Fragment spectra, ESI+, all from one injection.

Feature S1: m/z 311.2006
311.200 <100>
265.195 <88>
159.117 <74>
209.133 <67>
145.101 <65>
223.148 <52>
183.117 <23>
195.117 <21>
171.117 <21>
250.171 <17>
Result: Composition C21H27O2+; not identified further. Eluted at 457 s.
Peaks: 311.200 C21H27O2+ (precursor); 265.195 C20H25+ (CH2O2 lost); 250.171 C19H22+•; 223.148 C17H19+ (C4H8O2 lost); 209.133 C16H17+ (C5H10O2 lost); 195.117 C15H15+ (C6H12O2 lost); 183.117 C14H15+ (C7H12O2 lost); 171.117 C13H15+ (C8H12O2 lost); 159.117 C12H15+ (C9H12O2 lost); 145.101 C11H13+ (C10H14O2 lost)

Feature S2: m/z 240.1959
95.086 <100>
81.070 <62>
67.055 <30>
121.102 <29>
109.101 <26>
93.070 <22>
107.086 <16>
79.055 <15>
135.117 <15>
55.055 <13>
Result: Composition C14H26NO2+; not identified further. Eluted at 472 s.
Peaks: 135.117 C10H15+ (C4H11NO2 lost); 121.102 C9H13+ (C5H13NO2 lost); 109.101 C8H13+ (C6H13NO2 lost); 107.086 C8H11+ (C6H15NO2 lost); 95.086 C7H11+ (C7H15NO2 lost); 93.070 C7H9+ (C7H17NO2 lost); 81.070 C6H9+ (C8H17NO2 lost); 79.055 C6H7+ (C8H19NO2 lost); 67.055 C5H7+ (C9H19NO2 lost); 55.055 C4H7+ (C10H19NO2 lost)

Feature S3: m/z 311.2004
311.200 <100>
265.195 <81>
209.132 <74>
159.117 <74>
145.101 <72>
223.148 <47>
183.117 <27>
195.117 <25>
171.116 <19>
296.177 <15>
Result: Composition C21H27O2+; not identified further. Eluted at 478 s.
Peaks: 311.200 C21H27O2+ (precursor); 265.195 C20H25+ (CH2O2 lost); 223.148 C17H19+ (C4H8O2 lost); 209.132 C16H17+ (C5H10O2 lost); 195.117 C15H15+ (C6H12O2 lost); 183.117 C14H15+ (C7H12O2 lost); 171.116 C13H15+ (C8H12O2 lost); 159.117 C12H15+ (C9H12O2 lost); 145.101 C11H13+ (C10H14O2 lost)

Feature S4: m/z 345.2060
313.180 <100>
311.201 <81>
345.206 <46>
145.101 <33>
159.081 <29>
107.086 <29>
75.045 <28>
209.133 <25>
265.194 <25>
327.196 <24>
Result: Composition C21H29O4+; not identified further. Eluted at 479 s.
Peaks: 345.206 C21H29O4+ (precursor); 327.196 C21H27O3+ (H2O lost); 313.180 C20H25O3+ (CH4O lost); 209.133 C16H17+ (C5H12O4 lost); 159.081 C11H11O+ (C10H18O3 lost); 145.101 C11H13+; 107.086 C8H11+; 75.045 C3H7O2+

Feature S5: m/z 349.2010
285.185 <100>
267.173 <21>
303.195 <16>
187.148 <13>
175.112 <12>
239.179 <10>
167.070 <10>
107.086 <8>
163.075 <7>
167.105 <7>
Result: Composition C20H29O5+; not identified further. This ion alone may not settle the call. Eluted at 481 s.
Peaks: 285.185 C19H25O2+ (CH2O2 + H2O lost); 187.148 C14H19+ (C6H10O5 lost); 175.112 C12H15O+ (C8H14O4 lost); 167.070 C9H11O3+ (C11H18O2 lost); 163.075 C10H11O2+ (C10H18O3 lost); 107.086 C8H11+

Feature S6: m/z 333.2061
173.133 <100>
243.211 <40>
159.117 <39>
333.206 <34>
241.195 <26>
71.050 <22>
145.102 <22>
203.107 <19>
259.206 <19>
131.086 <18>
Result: Ion C20H29O4+, likely [M+H]+ of C20H28O4; structure open. Eluted at 483 s.
Chance of each structure for C20H28O4 [M+H]+: 0.11 Gibberellin A12, C=C1CC23CC1CCC2C1(C)CCCC(C)(C(=O)O)C1C3C(=O)O; 0.89 none of these
Peaks: 333.206 C20H29O4+ (precursor); 259.206 C18H27O+ (C2H2O3 lost); 243.211 C18H27+ (C2H2O4 lost); 241.195 C18H25+ (C2H4O4 lost); 203.107 C13H15O2+ (C7H14O2 lost); 173.133 C13H17+ (C7H12O4 lost); 159.117 C12H15+ (C8H14O4 lost); 145.102 C11H13+ (C9H16O4 lost); 131.086 C10H11+; 71.050 C4H7O+

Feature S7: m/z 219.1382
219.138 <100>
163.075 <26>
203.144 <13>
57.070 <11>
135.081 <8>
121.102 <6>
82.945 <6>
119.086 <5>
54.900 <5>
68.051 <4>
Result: Composition C14H19O2+; not identified further. Eluted at 488 s.
Peaks: 219.138 C14H19O2+ (precursor); 163.075 C10H11O2+ (C4H8 lost); 135.081 C9H11O+ (C5H8O lost); 121.102 C9H13+ (C5H6O2 lost); 119.086 C9H11+ (C5H8O2 lost); 57.070 C4H9+ (C10H10O2 lost)

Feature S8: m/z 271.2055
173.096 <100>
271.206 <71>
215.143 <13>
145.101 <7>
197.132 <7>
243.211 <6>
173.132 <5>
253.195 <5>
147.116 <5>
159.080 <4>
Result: Composition C19H27O+; not identified further. Eluted at 493 s.
Peaks: 271.206 C19H27O+ (precursor); 253.195 C19H25+ (H2O lost); 243.211 C18H27+ (CO lost); 215.143 C15H19O+ (C4H8 lost); 197.132 C15H17+ (C4H10O lost); 173.132 C13H17+ (C6H10O lost); 173.096 C12H13O+ (C7H14 lost); 159.080 C11H11O+ (C8H16 lost); 147.116 C11H15+ (C8H12O lost); 145.101 C11H13+ (C8H14O lost)

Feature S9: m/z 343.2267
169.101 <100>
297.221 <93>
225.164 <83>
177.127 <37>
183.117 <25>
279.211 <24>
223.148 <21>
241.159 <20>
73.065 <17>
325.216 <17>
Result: Composition C22H31O3+; not identified further. Eluted at 499 s.
Peaks: 325.216 C22H29O2+ (H2O lost); 297.221 C21H29O+ (CH2O2 lost); 279.211 C21H27+ (CH2O2 + H2O lost); 241.159 C17H21O+ (C5H10O2 lost); 225.164 C17H21+ (C5H10O3 lost); 223.148 C17H19+ (C5H12O3 lost); 183.117 C14H15+ (C8H16O3 lost); 177.127 C12H17O+ (C10H14O2 lost); 169.101 C13H13+ (C9H18O3 lost); 73.065 C4H9O+

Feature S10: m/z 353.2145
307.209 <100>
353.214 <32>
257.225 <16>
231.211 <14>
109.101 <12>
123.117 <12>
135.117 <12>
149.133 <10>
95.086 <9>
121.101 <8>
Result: Best ion formula, uncertain: C20H33O3S+. Eluted at 500 s.
Peaks: 353.214 C20H33O3S+ (precursor); 307.209 C19H31OS+ (CH2O2 lost); 231.211 C17H27+ (C3H6O3S lost); 149.133 C11H17+; 135.117 C10H15+; 123.117 C9H15+; 121.101 C9H13+; 109.101 C8H13+; 95.086 C7H11+

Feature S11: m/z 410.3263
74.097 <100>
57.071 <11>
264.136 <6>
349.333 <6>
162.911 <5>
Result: Composition C24H44NO4+; not identified further. Eluted at 501 s.
Peaks: 74.097 C4H12N+; 57.071 C4H9+

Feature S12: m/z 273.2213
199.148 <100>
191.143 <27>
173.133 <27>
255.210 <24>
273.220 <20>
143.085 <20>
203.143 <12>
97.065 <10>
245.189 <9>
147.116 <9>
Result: Composition C19H29O+; not identified further. Eluted at 506 s.
Chance of each structure: 0.21 Androsterone, CC12CCC3C(CCC4CC(O)CCC43C)C1CCC2=O as [M+H-H2O]+; 0.06 5a-Androst-3-en-17-one, CC12CCC3C(CCC4C=CCCC43C)C1CCC2=O as [M+H]+; 0.03 CC(=O)C1CCC2=C(CCC3C2(C)CCC(O)C3(C)C)C1 as [M+H-H2O]+; 0.70 none of these
Peaks: 273.220 C19H29O+ (precursor); 199.148 C15H19+ (C4H10O lost); 191.143 C13H19O+ (C6H10 lost); 173.133 C13H17+ (C6H12O lost); 147.116 C11H15+ (C8H14O lost); 143.085 C11H11+ (C8H18O lost); 97.065 C6H9O+ (C13H20 lost)

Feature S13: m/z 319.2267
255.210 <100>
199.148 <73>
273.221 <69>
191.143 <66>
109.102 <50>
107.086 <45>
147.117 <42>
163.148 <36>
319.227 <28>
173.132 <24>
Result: Ion C20H31O3+, likely [M+H]+ of C20H30O3; structure open. Class: Prenol lipids. Eluted at 507 s.
Peaks: 319.227 C20H31O3+ (precursor); 273.221 C19H29O+ (CH2O2 lost); 255.210 C19H27+ (CH2O2 + H2O lost); 199.148 C15H19+ (C5H12O3 lost); 191.143 C13H19O+ (C7H12O2 lost); 173.132 C13H17+ (C7H14O3 lost); 163.148 C12H19+ (C8H12O3 lost); 147.117 C11H15+ (C9H16O3 lost); 109.102 C8H13+; 107.086 C8H11+

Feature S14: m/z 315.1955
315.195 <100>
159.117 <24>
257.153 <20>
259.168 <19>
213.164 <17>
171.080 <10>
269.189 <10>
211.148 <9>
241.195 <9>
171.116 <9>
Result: Composition C20H27O3+; not identified further. Eluted at 512 s.
Peaks: 315.195 C20H27O3+ (precursor); 241.195 C18H25+ (C2H2O3 lost); 213.164 C16H21+ (C4H6O3 lost); 211.148 C16H19+ (C4H8O3 lost); 171.080 C12H11O+ (C8H16O2 lost); 159.117 C12H15+ (C8H12O3 lost)

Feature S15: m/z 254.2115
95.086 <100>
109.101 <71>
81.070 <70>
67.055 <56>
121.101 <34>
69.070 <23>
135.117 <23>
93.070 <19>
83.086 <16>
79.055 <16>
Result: Composition C15H28NO2+; not identified further. Eluted at 521 s.
Peaks: 135.117 C10H15+ (C5H13NO2 lost); 121.101 C9H13+ (C6H15NO2 lost); 109.101 C8H13+ (C7H15NO2 lost); 95.086 C7H11+ (C8H17NO2 lost); 93.070 C7H9+ (C8H19NO2 lost); 83.086 C6H11+ (C9H17NO2 lost); 81.070 C6H9+ (C9H19NO2 lost); 79.055 C6H7+ (C9H21NO2 lost); 69.070 C5H9+ (C10H19NO2 lost); 67.055 C5H7+ (C10H21NO2 lost)

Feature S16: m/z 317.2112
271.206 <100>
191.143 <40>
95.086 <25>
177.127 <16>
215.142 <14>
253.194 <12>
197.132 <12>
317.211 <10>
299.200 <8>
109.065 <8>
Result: Composition C20H29O3+; not identified further. Eluted at 523 s.
Peaks: 317.211 C20H29O3+ (precursor); 299.200 C20H27O2+ (H2O lost); 271.206 C19H27O+ (CH2O2 lost); 197.132 C15H17+ (C5H12O3 lost); 191.143 C13H19O+ (C7H10O2 lost); 177.127 C12H17O+ (C8H12O2 lost); 109.065 C7H9O+; 95.086 C7H11+

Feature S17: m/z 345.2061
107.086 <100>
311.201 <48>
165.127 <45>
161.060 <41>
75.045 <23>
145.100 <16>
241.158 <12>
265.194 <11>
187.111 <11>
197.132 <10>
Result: Composition C21H29O4+; not identified further. Eluted at 533 s.
Peaks: 165.127 C11H17O+ (C10H12O3 lost); 161.060 C10H9O2+ (C11H20O2 lost); 107.086 C8H11+; 75.045 C3H7O2+

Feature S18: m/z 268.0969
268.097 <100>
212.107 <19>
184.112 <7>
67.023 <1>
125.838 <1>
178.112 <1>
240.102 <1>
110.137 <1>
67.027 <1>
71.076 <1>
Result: Composition C16H14NO3+; not identified further. Eluted at 542 s.
Chance of each structure: 0.30 Coumarin 343, O=C(O)c1cc2cc3c4c(c2oc1=O)CCCN4CCC3 as [M+H-H2O]+; 0.04 Cc1cc(=O)oc2c1c(=O)n1c3c(cccc23)CCC1 as [M+H]+; 0.66 none of these
Peaks: 268.097 C16H14NO3+ (precursor); 212.107 C14H14NO+ (C2O2 lost); 184.112 C13H14N+ (C3O3 lost)

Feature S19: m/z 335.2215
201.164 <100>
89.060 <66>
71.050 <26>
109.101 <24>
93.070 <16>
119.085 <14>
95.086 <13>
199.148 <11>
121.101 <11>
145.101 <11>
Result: Ion C20H31O4+, likely [M+H]+ of C20H30O4; structure open. Eluted at 545 s.
Chance of each structure for C20H30O4 [M+H]+: 0.08 CC(C)C1(O)C=C2C(=O)CC3C(C)(C(=O)O)CCCC3(C)C2CC1; 0.04 CC1(C(=O)O)CCCC2(C)C3CC4OC(C)(C)C4(O)C=C3CCC12; 0.88 none of these
Peaks: 201.164 C15H21+ (C5H10O4 lost); 199.148 C15H19+ (C5H12O4 lost); 145.101 C11H13+ (C9H18O4 lost); 121.101 C9H13+; 119.085 C9H11+; 109.101 C8H13+; 95.086 C7H11+; 93.070 C7H9+; 71.050 C4H7O+

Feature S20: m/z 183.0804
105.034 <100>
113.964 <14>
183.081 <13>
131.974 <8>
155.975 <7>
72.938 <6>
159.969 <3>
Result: C13H10O, seen as [M+H]+; assigned to Benzophenone, O=C(c1ccccc1)c1ccccc1. Eluted at 545 s.
Chance of each structure for C13H10O [M+H]+: 0.94 Benzophenone, O=C(c1ccccc1)c1ccccc1; 0.06 none of these
Peaks: 183.081 C13H11O+ (precursor); 105.034 C7H5O+ benzoyl

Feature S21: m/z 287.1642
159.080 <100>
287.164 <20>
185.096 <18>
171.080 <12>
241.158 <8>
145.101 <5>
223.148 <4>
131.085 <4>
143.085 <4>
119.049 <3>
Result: Ion C18H23O3+, likely [M+H]+ of C18H22O3; structure open. Eluted at 546 s.
Chance of each structure for C18H22O3 [M+H]+: 0.31 Cc1ccc2c(c1)C(=O)CC1C(C)(C(=O)O)CCCC21C; 0.04 Cc1ccc2c(c1)C1(C)CCCC(C)(C(=O)O)C1CC2=O (in silico); 0.04 C=C1CC2C(C)(C(=O)O)CCCC2(C)c2cc(O)ccc21; 0.61 none of these
Peaks: 287.164 C18H23O3+ (precursor); 223.148 C17H19+ (CH2O2 + H2O lost); 185.096 C13H13O+ (C5H10O2 lost); 171.080 C12H11O+ (C6H12O2 lost); 159.080 C11H11O+ (C7H12O2 lost); 145.101 C11H13+ (C7H10O3 lost)

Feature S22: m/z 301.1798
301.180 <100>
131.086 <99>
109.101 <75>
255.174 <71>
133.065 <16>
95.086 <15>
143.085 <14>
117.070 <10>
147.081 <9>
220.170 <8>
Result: Ion C19H25O3+, likely [M+H]+ of C19H24O3; structure open. Eluted at 549 s.
Chance of each structure for C19H24O3 [M+H]+: 0.49 Angustanoic acid G, CC(=O)c1ccc2c(c1)CCC1C(C)(C(=O)O)CCCC21C; 0.51 none of these
Peaks: 301.180 C19H25O3+ (precursor); 255.174 C18H23O+ (CH2O2 lost); 147.081 C10H11O+ (C9H14O2 lost); 143.085 C11H11+ (C8H14O3 lost); 133.065 C9H9O+ (C10H16O2 lost); 131.086 C10H11+ (C9H14O3 lost); 117.070 C9H9+ (C10H16O3 lost); 109.101 C8H13+ (C11H12O3 lost); 95.086 C7H11+

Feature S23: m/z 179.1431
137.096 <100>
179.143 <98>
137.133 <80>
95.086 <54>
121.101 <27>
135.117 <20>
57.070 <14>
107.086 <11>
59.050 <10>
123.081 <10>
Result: Ion C12H19O+, likely [M+H]+ of C12H18O; structure open. Eluted at 550 s.
Peaks: 179.143 C12H19O+ (precursor); 137.133 C10H17+ (C2H2O lost); 137.096 C9H13O+ (C3H6 lost); 135.117 C10H15+ (C2H4O lost); 123.081 C8H11O+ (C4H8 lost); 121.101 C9H13+ (C3H6O lost); 107.086 C8H11+ (C4H8O lost); 95.086 C7H11+ (C5H8O lost); 59.050 C3H7O+ (C9H12 lost); 57.070 C4H9+ (C8H10O lost)

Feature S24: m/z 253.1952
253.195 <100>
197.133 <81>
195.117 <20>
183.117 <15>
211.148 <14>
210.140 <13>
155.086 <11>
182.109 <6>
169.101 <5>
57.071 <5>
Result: Composition C19H25+; not identified further. Eluted at 557 s.
Peaks: 253.195 C19H25+ (precursor); 211.148 C16H19+ (C3H6 lost); 210.140 C16H18+•; 197.133 C15H17+ (C4H8 lost); 195.117 C15H15+ (C4H10 lost); 183.117 C14H15+ (C5H10 lost); 169.101 C13H13+ (C6H12 lost); 155.086 C12H11+ (C7H14 lost); 57.071 C4H9+ (C15H16 lost)

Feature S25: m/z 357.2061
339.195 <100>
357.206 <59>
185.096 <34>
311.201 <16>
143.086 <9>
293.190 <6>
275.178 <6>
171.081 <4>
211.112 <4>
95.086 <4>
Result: Composition C22H29O4+; not identified further. Eluted at 558 s.
Peaks: 357.206 C22H29O4+ (precursor); 339.195 C22H27O3+ (H2O lost); 311.201 C21H27O2+ (CH2O2 lost); 293.190 C21H25O+ (CH2O2 + H2O lost); 211.112 C15H15O+ (C7H14O3 lost); 185.096 C13H13O+ (C9H16O3 lost); 171.081 C12H11O+ (C10H18O3 lost); 143.086 C11H11+

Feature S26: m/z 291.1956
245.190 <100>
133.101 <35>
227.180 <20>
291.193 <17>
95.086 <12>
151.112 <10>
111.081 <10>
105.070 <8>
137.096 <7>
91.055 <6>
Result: Composition C18H27O3+; not identified further. Eluted at 559 s.
Peaks: 291.193 C18H27O3+ (precursor); 245.190 C17H25O+ (CH2O2 lost); 227.180 C17H23+ (CH2O2 + H2O lost); 151.112 C10H15O+ (C8H12O2 lost); 137.096 C9H13O+ (C9H14O2 lost); 133.101 C10H13+ (C8H14O3 lost); 111.081 C7H11O+ (C11H16O2 lost); 105.070 C8H9+ (C10H18O3 lost); 95.086 C7H11+ (C11H16O3 lost); 91.055 C7H7+

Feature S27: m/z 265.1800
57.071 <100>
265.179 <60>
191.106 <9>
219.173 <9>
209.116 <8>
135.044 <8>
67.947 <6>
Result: Ion C16H25O3+, likely [M+H]+ of C16H24O3; structure open. Eluted at 559 s.
Chance of each structure for C16H24O3 [M+H]+: 0.16 2-(3,5-ditert-butyl-4-hydroxyphenyl)acetic acid, CC(C)(C)c1cc(CC(=O)O)cc(C(C)(C)C)c1O; 0.03 1-(3,5-ditert-butyl-4-hydroxyphenyl)-2-hydroxyethanone, CC(C)(C)c1cc(C(=O)CO)cc(C(C)(C)C)c1O (in silico); 0.81 none of these
Peaks: 265.179 C16H25O3+ (precursor); 191.106 C12H15O2+ (C4H10O lost); 135.044 C8H7O2+ (C8H18O lost); 57.071 C4H9+

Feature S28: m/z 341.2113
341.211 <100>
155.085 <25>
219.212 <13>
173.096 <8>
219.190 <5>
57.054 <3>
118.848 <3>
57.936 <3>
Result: Composition C22H29O3+; not identified further. Eluted at 566 s.
Peaks: 341.211 C22H29O3+ (precursor); 173.096 C12H13O+ (C10H16O2 lost); 155.085 C12H11+ (C10H18O3 lost)

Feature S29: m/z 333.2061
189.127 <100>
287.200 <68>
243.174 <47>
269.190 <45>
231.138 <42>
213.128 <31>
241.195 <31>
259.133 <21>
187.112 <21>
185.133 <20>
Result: Ion C20H29O4+, likely [M+H]+ of C20H28O4; structure open. Eluted at 569 s.
Peaks: 287.200 C19H27O2+ (CH2O2 lost); 269.190 C19H25O+ (CH2O2 + H2O lost); 259.133 C16H19O3+ (C4H10O lost); 243.174 C17H23O+ (C3H6O3 lost); 241.195 C18H25+ (C2H4O4 lost); 231.138 C15H19O2+ (C5H10O2 lost); 213.128 C15H17O+ (C5H12O3 lost); 189.127 C13H17O+ (C7H12O3 lost); 187.112 C13H15O+ (C7H14O3 lost); 185.133 C14H17+ (C6H12O4 lost)

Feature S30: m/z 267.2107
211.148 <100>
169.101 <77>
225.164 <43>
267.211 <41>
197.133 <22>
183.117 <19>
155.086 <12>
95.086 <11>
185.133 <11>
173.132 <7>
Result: Composition C20H27+; not identified further. Eluted at 569 s.
Peaks: 267.211 C20H27+ (precursor); 225.164 C17H21+ (C3H6 lost); 211.148 C16H19+ (C4H8 lost); 197.133 C15H17+ (C5H10 lost); 185.133 C14H17+ (C6H10 lost); 183.117 C14H15+ (C6H12 lost); 173.132 C13H17+ (C7H10 lost); 169.101 C13H13+ (C7H14 lost); 155.086 C12H11+ (C8H16 lost); 95.086 C7H11+ (C13H16 lost)

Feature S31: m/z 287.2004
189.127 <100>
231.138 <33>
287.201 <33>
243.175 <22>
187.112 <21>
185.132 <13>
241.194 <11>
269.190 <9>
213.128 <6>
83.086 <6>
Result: Composition C19H27O2+; not identified further. Co-elutes with S29, which gives this ion as a fragment: possibly formed in the source. Eluted at 569 s.
Peaks: 287.201 C19H27O2+ (precursor); 269.190 C19H25O+ (H2O lost); 243.175 C17H23O+ (C2H4O lost); 231.138 C15H19O2+ (C4H8 lost); 213.128 C15H17O+ (C4H10O lost); 189.127 C13H17O+ (C6H10O lost); 187.112 C13H15O+ (C6H12O lost); 185.132 C14H17+ (C5H10O2 lost); 83.086 C6H11+

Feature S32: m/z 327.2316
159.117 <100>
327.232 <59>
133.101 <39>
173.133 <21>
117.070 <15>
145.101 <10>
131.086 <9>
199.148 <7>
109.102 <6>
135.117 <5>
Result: Ion C22H31O2+, likely [M+H]+ of C22H30O2; structure open. Eluted at 570 s.
Chance of each structure for C22H30O2 [M+H]+: 0.32 CC(C)c1ccc2c(c1)CCC1C(C)(C=CC(=O)O)CCCC21C; 0.17 C=Cc1cc2c(cc1C(C)C)CCC1C(C)(C(=O)O)CCCC21C; 0.51 none of these
Peaks: 327.232 C22H31O2+ (precursor); 199.148 C15H19+ (C7H12O2 lost); 173.133 C13H17+ (C9H14O2 lost); 159.117 C12H15+ (C10H16O2 lost); 145.101 C11H13+ (C11H18O2 lost); 135.117 C10H15+ (C12H16O2 lost); 133.101 C10H13+ (C12H18O2 lost); 131.086 C10H11+ (C12H20O2 lost); 117.070 C9H9+; 109.102 C8H13+

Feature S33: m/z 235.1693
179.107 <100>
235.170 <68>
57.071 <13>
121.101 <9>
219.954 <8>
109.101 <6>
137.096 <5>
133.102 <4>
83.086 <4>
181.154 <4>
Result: Composition C15H23O2+; not identified further. Eluted at 570 s.
Peaks: 235.170 C15H23O2+ (precursor); 179.107 C11H15O2+ (C4H8 lost); 137.096 C9H13O+ (C6H10O lost); 133.102 C10H13+ (C5H10O2 lost); 121.101 C9H13+ (C6H10O2 lost); 109.101 C8H13+ (C7H10O2 lost); 57.071 C4H9+ (C11H14O2 lost)

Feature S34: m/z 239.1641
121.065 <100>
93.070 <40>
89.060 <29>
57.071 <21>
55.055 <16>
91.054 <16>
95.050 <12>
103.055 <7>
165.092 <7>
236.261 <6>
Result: Composition C14H23O3+; not identified further. Eluted at 578 s.
Peaks: 165.092 C10H13O2+ (C4H10O lost); 121.065 C8H9O+ (C6H14O2 lost); 103.055 C8H7+ (C6H16O3 lost); 95.050 C6H7O+ (C8H16O2 lost); 93.070 C7H9+ (C7H14O3 lost); 91.054 C7H7+ (C7H16O3 lost); 57.071 C4H9+ (C10H14O3 lost); 55.055 C4H7+ (C10H16O3 lost)

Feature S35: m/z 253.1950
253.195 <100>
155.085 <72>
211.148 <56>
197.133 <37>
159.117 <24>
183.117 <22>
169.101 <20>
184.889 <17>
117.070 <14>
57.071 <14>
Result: Composition C19H25+; not identified further. Eluted at 579 s.
Peaks: 253.195 C19H25+ (precursor); 211.148 C16H19+ (C3H6 lost); 197.133 C15H17+ (C4H8 lost); 183.117 C14H15+ (C5H10 lost); 169.101 C13H13+ (C6H12 lost); 159.117 C12H15+ (C7H10 lost); 155.085 C12H11+ (C7H14 lost); 117.070 C9H9+ (C10H16 lost); 57.071 C4H9+ (C15H16 lost)

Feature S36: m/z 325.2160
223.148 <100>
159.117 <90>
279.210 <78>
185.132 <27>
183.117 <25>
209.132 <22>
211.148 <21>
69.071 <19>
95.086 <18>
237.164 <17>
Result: Composition C22H29O2+; not identified further. Eluted at 580 s.
Peaks: 237.164 C18H21+ (C4H8O2 lost); 223.148 C17H19+ (C5H10O2 lost); 211.148 C16H19+ (C6H10O2 lost); 209.132 C16H17+ (C6H12O2 lost); 185.132 C14H17+ (C8H12O2 lost); 183.117 C14H15+ (C8H14O2 lost); 159.117 C12H15+ (C10H14O2 lost); 95.086 C7H11+; 69.071 C5H9+

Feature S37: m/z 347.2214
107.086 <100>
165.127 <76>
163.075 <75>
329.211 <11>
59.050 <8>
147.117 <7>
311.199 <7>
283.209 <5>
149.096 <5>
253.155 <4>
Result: Ion C21H31O4+, likely [M+H]+ of C21H30O4; structure open. Eluted at 581 s.
Peaks: 329.211 C21H29O3+ (H2O lost); 165.127 C11H17O+ (C10H14O3 lost); 163.075 C10H11O2+ (C11H20O2 lost); 149.096 C10H13O+ (C11H18O3 lost); 147.117 C11H15+; 107.086 C8H11+; 59.050 C3H7O+

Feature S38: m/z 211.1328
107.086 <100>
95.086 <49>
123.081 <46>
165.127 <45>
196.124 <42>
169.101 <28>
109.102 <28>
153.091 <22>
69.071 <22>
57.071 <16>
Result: Composition C12H19O3+; not identified further. Eluted at 582 s.
Peaks: 165.127 C11H17O+ (CH2O2 lost); 153.091 C9H13O2+ (C3H6O lost); 123.081 C8H11O+ (C4H8O2 lost); 109.102 C8H13+ (C4H6O3 lost); 107.086 C8H11+ (C4H8O3 lost); 95.086 C7H11+ (C5H8O3 lost); 69.071 C5H9+ (C7H10O3 lost); 57.071 C4H9+ (C8H10O3 lost)

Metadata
Acquired on: Q Exactive HF
This injection: run type: blank
Dataset: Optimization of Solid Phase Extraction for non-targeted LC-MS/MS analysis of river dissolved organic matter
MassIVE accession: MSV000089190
